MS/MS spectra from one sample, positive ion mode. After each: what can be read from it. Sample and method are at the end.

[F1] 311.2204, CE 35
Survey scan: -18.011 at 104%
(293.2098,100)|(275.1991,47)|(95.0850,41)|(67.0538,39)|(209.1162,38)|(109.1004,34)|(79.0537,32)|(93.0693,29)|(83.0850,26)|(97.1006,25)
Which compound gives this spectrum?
The ion is C18H31O4+. (p = 1.00). RT = 1.8 min.
Peaks: 293.2098: C18H29O3+ (loss of H2O); 275.1991: C18H27O2+ (loss of 2 H2O); 209.1162: C12H17O3+; 109.1004: C8H13+; 97.1006: C7H13+; 95.0850: C7H11+; 93.0693: C7H9+; 83.0850: C6H11+; 79.0537: C6H7+; 67.0538: C5H7+

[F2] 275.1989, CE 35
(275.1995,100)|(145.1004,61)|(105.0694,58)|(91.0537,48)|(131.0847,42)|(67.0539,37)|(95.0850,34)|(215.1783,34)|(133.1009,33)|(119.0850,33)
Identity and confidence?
The ion is C18H27O2+. (p = 1.00). RT = 1.8 min.
Peaks: 275.1995: C18H27O2+ (precursor); 215.1783: C16H23+ (loss of C2H4O2); 145.1004: C11H13+; 133.1009: C10H13+; 131.0847: C10H11+; 119.0850: C9H11+; 105.0694: C8H9+; 95.0850: C7H11+; 91.0537: C7H7+; 67.0539: C5H7+

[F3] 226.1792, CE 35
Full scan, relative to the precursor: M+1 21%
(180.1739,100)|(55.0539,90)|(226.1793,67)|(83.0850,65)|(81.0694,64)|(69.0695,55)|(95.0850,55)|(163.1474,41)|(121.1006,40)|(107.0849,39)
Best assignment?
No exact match. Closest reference: FA 13:1;O2 ([M+H-H2O]+ 227.1642), shifted by -0.9840 (+HN -O). That gives C13H24NO2+. Probably O replaced by NH (such as acid to amide); the site is not known. The link is tentative. RT = 2.1 min.
Peaks: 226.1793: C13H24NO2+ (precursor); 180.1739: C12H22N+ (loss of CH2O2); 163.1474: C12H19+ (loss of CH5NO2); 121.1006: C9H13+; 107.0849: C8H11+; 95.0850: C7H11+; 83.0850: C6H11+; 81.0694: C6H9+; 69.0695: C5H9+; 55.0539: C4H7+

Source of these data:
Source: Homo sapiens
MS platform: Obitrap ID-X Tribrid
Material: tibial bone
Time: 2-10 days (fresh, pre-placement)
Clinical group: deceased body donor
Method: HILIC, positive ESI, metabolomics
Decomposition stage: Fresh
Study: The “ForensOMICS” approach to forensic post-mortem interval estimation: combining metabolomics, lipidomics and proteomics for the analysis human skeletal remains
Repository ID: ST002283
